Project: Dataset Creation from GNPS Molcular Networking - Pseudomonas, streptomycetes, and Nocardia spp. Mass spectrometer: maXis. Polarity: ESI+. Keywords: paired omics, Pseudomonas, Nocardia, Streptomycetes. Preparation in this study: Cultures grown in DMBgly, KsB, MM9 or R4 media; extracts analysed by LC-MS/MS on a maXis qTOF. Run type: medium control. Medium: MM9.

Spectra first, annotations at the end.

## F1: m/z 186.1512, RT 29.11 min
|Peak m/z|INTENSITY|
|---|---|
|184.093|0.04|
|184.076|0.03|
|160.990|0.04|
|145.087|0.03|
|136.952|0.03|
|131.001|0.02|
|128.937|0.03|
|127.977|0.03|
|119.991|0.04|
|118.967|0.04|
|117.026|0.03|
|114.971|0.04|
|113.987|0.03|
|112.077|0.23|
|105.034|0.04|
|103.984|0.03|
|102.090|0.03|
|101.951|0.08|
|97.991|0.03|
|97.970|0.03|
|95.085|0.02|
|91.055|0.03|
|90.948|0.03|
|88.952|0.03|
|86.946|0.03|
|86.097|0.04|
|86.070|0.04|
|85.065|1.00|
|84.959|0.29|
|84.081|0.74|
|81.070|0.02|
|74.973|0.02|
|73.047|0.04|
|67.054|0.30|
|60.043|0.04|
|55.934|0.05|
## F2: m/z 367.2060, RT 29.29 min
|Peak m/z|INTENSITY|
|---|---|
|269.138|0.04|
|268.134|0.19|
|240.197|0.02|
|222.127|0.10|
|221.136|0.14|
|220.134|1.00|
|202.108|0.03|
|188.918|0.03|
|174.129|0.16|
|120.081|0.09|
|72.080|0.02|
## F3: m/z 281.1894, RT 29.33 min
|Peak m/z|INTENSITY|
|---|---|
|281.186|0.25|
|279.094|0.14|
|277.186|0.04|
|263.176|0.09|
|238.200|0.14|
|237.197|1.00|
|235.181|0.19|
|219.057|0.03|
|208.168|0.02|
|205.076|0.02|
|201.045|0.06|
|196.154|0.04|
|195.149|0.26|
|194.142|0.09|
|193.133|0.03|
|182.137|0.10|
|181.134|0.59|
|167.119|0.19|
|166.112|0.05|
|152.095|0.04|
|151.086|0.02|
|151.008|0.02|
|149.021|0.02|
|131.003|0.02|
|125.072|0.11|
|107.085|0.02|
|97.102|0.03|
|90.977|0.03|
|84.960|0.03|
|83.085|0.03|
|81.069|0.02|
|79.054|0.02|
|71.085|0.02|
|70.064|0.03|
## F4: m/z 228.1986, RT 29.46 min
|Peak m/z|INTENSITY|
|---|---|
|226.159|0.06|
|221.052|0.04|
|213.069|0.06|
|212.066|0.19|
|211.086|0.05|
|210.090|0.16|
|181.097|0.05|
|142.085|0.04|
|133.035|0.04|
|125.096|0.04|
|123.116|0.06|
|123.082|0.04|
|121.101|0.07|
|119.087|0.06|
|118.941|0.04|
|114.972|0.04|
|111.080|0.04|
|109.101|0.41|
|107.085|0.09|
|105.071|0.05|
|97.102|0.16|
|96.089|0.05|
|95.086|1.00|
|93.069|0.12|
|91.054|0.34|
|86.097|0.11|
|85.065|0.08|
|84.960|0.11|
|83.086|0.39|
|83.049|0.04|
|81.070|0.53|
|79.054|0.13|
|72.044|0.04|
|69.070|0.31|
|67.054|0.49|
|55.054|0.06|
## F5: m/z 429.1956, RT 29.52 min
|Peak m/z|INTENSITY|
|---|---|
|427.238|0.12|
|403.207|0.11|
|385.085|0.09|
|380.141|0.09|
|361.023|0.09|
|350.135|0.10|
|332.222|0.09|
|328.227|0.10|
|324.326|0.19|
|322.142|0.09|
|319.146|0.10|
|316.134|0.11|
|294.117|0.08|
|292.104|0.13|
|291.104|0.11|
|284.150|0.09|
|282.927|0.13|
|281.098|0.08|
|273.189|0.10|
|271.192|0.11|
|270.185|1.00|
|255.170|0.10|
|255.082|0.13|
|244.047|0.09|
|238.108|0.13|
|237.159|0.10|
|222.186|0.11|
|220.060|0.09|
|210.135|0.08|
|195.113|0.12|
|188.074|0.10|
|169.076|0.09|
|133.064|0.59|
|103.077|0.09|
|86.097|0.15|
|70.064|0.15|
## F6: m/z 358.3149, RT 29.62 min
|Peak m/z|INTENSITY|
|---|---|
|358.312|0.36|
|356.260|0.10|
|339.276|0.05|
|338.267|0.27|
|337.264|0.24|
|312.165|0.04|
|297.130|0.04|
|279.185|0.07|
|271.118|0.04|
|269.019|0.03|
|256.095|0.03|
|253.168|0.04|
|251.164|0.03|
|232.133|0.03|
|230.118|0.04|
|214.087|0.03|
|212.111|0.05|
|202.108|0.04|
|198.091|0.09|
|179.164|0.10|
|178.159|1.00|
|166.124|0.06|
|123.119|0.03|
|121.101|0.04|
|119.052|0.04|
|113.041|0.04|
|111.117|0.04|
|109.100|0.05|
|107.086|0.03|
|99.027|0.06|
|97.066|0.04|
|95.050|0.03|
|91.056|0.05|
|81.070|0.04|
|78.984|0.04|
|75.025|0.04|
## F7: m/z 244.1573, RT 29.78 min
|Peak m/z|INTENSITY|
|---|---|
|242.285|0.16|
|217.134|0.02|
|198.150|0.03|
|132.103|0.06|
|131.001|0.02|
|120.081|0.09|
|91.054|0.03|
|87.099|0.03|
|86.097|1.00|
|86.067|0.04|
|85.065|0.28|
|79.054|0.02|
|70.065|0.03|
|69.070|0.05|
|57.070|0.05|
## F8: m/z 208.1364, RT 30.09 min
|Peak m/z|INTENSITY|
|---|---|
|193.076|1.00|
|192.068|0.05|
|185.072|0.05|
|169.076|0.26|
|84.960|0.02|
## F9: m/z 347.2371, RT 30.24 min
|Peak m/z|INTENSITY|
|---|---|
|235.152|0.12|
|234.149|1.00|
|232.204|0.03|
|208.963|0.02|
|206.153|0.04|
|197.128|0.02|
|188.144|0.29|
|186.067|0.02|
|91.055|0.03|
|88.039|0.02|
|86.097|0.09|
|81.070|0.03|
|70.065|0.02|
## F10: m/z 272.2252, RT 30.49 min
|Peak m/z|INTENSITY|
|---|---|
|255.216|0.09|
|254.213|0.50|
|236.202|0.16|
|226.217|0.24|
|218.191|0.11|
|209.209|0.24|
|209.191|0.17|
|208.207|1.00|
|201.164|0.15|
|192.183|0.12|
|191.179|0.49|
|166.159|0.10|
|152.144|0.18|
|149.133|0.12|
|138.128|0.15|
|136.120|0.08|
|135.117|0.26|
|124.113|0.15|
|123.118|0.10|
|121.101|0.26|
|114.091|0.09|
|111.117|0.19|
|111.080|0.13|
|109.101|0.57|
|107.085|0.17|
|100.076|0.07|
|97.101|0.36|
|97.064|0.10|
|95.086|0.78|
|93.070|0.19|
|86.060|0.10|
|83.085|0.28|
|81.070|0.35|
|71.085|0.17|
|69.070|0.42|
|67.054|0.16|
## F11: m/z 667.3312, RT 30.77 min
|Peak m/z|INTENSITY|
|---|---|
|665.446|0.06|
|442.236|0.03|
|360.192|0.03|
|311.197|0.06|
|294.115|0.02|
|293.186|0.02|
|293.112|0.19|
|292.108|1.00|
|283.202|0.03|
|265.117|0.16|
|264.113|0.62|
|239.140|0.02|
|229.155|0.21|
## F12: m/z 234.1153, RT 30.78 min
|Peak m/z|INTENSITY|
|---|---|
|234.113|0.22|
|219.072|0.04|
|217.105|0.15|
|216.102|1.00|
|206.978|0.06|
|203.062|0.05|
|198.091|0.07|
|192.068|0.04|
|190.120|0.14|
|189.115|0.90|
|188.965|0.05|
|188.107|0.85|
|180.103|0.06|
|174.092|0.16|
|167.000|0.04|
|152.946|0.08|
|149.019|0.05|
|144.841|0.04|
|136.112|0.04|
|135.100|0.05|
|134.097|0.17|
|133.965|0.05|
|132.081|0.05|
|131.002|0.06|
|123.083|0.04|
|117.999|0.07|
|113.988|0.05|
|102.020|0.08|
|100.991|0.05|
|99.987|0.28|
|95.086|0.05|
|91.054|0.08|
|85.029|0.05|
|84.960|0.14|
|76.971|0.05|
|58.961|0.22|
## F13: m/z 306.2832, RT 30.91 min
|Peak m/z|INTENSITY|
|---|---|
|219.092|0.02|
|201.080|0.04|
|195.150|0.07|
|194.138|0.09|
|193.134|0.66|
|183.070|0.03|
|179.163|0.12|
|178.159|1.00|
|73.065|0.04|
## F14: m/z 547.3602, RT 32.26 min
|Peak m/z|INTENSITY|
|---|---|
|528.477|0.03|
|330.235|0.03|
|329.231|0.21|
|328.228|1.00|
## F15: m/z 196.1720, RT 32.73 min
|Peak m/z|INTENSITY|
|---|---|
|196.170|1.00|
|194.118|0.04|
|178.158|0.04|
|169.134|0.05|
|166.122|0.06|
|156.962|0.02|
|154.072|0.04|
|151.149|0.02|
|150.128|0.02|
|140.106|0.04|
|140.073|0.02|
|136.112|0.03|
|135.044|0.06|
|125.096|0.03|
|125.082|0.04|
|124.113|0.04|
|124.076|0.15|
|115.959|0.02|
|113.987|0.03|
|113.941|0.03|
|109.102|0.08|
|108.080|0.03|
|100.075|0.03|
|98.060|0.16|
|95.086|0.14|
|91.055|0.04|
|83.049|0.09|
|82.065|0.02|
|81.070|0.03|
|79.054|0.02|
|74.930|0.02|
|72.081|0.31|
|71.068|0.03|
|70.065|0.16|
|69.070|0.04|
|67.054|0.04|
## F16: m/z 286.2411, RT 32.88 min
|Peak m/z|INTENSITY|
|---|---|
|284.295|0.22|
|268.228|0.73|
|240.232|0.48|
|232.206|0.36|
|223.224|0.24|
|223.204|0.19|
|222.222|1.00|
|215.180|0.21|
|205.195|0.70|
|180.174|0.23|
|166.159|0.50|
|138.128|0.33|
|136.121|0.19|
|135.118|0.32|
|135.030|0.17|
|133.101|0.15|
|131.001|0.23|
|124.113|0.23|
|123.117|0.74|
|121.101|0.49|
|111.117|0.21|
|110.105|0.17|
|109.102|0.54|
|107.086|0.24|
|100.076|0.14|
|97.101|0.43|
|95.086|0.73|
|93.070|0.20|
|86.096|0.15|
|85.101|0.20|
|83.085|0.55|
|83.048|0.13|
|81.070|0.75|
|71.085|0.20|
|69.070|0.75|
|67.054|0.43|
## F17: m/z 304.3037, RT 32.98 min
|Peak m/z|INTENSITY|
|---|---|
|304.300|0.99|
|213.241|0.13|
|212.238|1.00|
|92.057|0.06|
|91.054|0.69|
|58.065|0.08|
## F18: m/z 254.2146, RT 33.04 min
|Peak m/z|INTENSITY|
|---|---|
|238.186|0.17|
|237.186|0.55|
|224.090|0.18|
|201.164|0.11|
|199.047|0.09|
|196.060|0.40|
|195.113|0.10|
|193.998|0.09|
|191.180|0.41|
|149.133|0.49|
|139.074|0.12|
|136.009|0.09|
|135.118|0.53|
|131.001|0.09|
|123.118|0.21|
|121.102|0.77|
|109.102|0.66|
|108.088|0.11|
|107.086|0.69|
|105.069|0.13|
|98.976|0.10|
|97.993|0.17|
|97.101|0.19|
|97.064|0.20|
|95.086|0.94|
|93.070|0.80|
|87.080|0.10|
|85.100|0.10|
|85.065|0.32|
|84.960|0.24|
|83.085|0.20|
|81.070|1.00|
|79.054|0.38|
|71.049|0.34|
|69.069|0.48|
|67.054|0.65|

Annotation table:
F1 (186.1512): Composition C10H20NO2+; not identified further.
Peak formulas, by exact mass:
  m/z 67.054 C5H7+
  m/z 84.081 C5H10N+
  m/z 85.065 C5H9O+
  m/z 86.097 C5H12N+
  m/z 112.077 C6H10NO+ loss of C4H10O
F2 (367.2060): Unassigned.
F3 (281.1894): Composition C15H25N2O3+; not identified further.
Peak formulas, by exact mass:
  m/z 125.072 C6H9N2O+
  m/z 167.119 C9H15N2O+
  m/z 181.134 C10H17N2O+
  m/z 195.149 C11H19N2O+ loss of C4H6O2
  m/z 235.181 C14H23N2O+ loss of CH2O2
  m/z 237.197 C14H25N2O+ loss of CO2
  m/z 263.176 C15H23N2O2+ loss of H2O
  m/z 281.186 precursor
F4 (228.1986): Composition C13H26NO2+; not identified further. (p = 0.93).
Peak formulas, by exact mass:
  m/z 55.054 C4H7+
  m/z 67.054 C5H7+
  m/z 69.070 C5H9+
  m/z 79.054 C6H7+
  m/z 81.070 C6H9+
  m/z 83.086 C6H11+
  m/z 85.065 C5H9O+
  m/z 91.054 C7H7+
  m/z 93.069 C7H9+
  m/z 95.086 C7H11+
  m/z 97.102 C7H13+
  m/z 109.101 C8H13+
  m/z 121.101 C9H13+
F5 (429.1956): No confident match or formula.
F6 (358.3149): No confident match or formula.
F7 (244.1573): Composition C12H22NO4+; not identified further. Likely class: Carboxylic acids and derivatives.
Peak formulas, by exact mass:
  m/z 57.070 C4H9+
  m/z 69.070 C5H9+
  m/z 85.065 C5H9O+
  m/z 86.097 C5H12N+
  m/z 120.081 C8H10N+
  m/z 132.103 C6H14NO2+
F8 (208.1364): No annotation.
F9 (347.2371): C20H31N2O3+; most likely C20H30N2O3 as [M+H]+. No structure assigned. Likely class: Carboxylic acids and derivatives. (p = 0.92).
Candidates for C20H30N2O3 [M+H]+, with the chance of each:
  0.11 CC(C)CC(NC(Cc1ccccc1)C(=O)N1CCCCC1)C(=O)O (in silico)
  0.89 not listed
Peak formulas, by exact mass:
  m/z 86.097 C5H12N+
  m/z 188.144 C13H18N+
  m/z 206.153 C13H20NO+
  m/z 234.149 C14H20NO2+
F10 (272.2252): C15H30NO3+; most likely C15H29NO3 as [M+H]+. No structure assigned.
Candidates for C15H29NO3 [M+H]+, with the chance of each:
  0.16 15-amino-15-oxopentadecanoic acid, NC(=O)CCCCCCCCCCCCCC(=O)O (in silico)
  0.84 not listed
Peak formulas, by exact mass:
  m/z 67.054 C5H7+
  m/z 69.070 C5H9+
  m/z 71.085 C5H11+
  m/z 81.070 C6H9+
  m/z 83.085 C6H11+
  m/z 86.060 C4H8NO+
  m/z 93.070 C7H9+
  m/z 95.086 C7H11+
  m/z 97.064 C6H9O+
  m/z 97.101 C7H13+
  m/z 100.076 C5H10NO+
  m/z 107.085 C8H11+
  m/z 109.101 C8H13+
  m/z 111.080 C7H11O+
  m/z 111.117 C8H15+
  m/z 114.091 C6H12NO+
  m/z 121.101 C9H13+
  m/z 123.118 C9H15+
  m/z 124.113 C8H14N+
  m/z 135.117 C10H15+
  m/z 138.128 C9H16N+
  m/z 149.133 C11H17+
  m/z 152.144 C10H18N+
  m/z 166.159 C11H20N+
  m/z 191.179 C14H23+ loss of CH7NO3
  m/z 201.164 C15H21+ loss of H9NO3
  m/z 208.207 C14H26N+ loss of CH2O2 + H2O
  m/z 209.191 C14H25O+ loss of CH5NO2
  m/z 218.191 C15H24N+ loss of 3 H2O
  m/z 226.217 C14H28NO+ loss of CH2O2
  m/z 236.202 C15H26NO+ loss of 2 H2O
  m/z 254.213 C15H28NO2+ loss of H2O
F11 (667.3312): No annotation.
F12 (234.1153): Composition C13H16NO3+; not identified further. (p = 0.92).
Peak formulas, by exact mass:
  m/z 85.029 C4H5O2+
  m/z 91.054 C7H7+
  m/z 95.086 C7H11+
  m/z 132.081 C9H10N+
  m/z 134.097 C9H12N+
  m/z 136.112 C9H14N+ loss of C4H2O3
  m/z 174.092 C11H12NO+ loss of C2H4O2
  m/z 188.107 C12H14NO+ loss of CH2O2
  m/z 189.115 C12H15NO+•
  m/z 198.091 C13H12NO+ loss of 2 H2O
  m/z 216.102 C13H14NO2+ loss of H2O
  m/z 234.113 precursor
F13 (306.2832): Unassigned.
F14 (547.3602): No confident match or formula.
F15 (196.1720): Tentative composition C12H22NO+. (p = 0.63).
Peak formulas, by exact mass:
  m/z 67.054 C5H7+
  m/z 69.070 C5H9+
  m/z 70.065 C4H8N+
  m/z 72.081 C4H10N+
  m/z 79.054 C6H7+
  m/z 81.070 C6H9+
  m/z 82.065 C5H8N+
  m/z 83.049 C5H7O+
  m/z 91.055 C7H7+
  m/z 95.086 C7H11+
  m/z 98.060 C5H8NO+ loss of C7H14
  m/z 100.075 C5H10NO+ loss of C7H12
  m/z 108.080 C7H10N+ loss of C5H12O
  m/z 109.102 C8H13+ loss of C4H9NO
  m/z 124.076 C7H10NO+ loss of C5H12
  m/z 124.113 C8H14N+ loss of C4H8O
  m/z 125.096 C8H13O+ loss of C4H9N
  m/z 136.112 C9H14N+ loss of C3H8O
  m/z 140.106 C8H14NO+ loss of C4H8
  m/z 150.128 C10H16N+ loss of C2H6O
  m/z 151.149 C11H19+ loss of CH3NO
  m/z 166.122 C10H16NO+ loss of C2H6
  m/z 196.170 precursor
F16 (286.2411): Composition C16H32NO3+; not identified further. (p = 1.00).
Peak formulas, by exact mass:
  m/z 67.054 C5H7+
  m/z 69.070 C5H9+
  m/z 71.085 C5H11+
  m/z 81.070 C6H9+
  m/z 83.085 C6H11+
  m/z 85.101 C6H13+
  m/z 93.070 C7H9+
  m/z 95.086 C7H11+
  m/z 97.101 C7H13+
  m/z 107.086 C8H11+
  m/z 109.102 C8H13+
  m/z 111.117 C8H15+
  m/z 121.101 C9H13+
  m/z 123.117 C9H15+
  m/z 133.101 C10H13+
  m/z 135.118 C10H15+
  m/z 166.159 C11H20N+
  m/z 180.174 C12H22N+
  m/z 205.195 C15H25+ loss of CH7NO3
  m/z 215.180 C16H23+ loss of H9NO3
  m/z 222.222 C15H28N+ loss of CH2O2 + H2O
  m/z 232.206 C16H26N+ loss of 3 H2O
  m/z 240.232 C15H30NO+ loss of CH2O2
  m/z 268.228 C16H30NO2+ loss of H2O
F17 (304.3037): [M]+ of C21H38N: Benzododecinium, CCCCCCCCCCCC[N+](C)(C)Cc1ccccc1, or an isomer much like it. Likely class: Benzene and substituted derivatives. (p = 0.93).
Candidates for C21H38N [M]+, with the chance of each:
  0.93 Benzododecinium, CCCCCCCCCCCC[N+](C)(C)Cc1ccccc1
  0.07 not listed
Peak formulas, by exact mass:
  m/z 58.065 C3H8N+
  m/z 91.054 C7H7+
  m/z 212.238 C14H30N+ loss of C7H8
  m/z 304.300 precursor
F18 (254.2146): Composition C15H28NO2+; not identified further. (p = 1.00).
Peak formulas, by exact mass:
  m/z 67.054 C5H7+
  m/z 69.069 C5H9+
  m/z 71.049 C4H7O+
  m/z 79.054 C6H7+
  m/z 81.070 C6H9+
  m/z 83.085 C6H11+
  m/z 85.065 C5H9O+
  m/z 87.080 C5H11O+
  m/z 93.070 C7H9+
  m/z 95.086 C7H11+
  m/z 97.064 C6H9O+
  m/z 97.101 C7H13+
  m/z 105.069 C8H9+
  m/z 107.086 C8H11+
  m/z 109.102 C8H13+
  m/z 121.102 C9H13+
  m/z 123.118 C9H15+
  m/z 135.118 C10H15+
  m/z 149.133 C11H17+
  m/z 191.180 C14H23+ loss of CH5NO2
  m/z 201.164 C15H21+ loss of 2 H2O + NH3
  m/z 237.186 C15H25O2+ loss of NH3
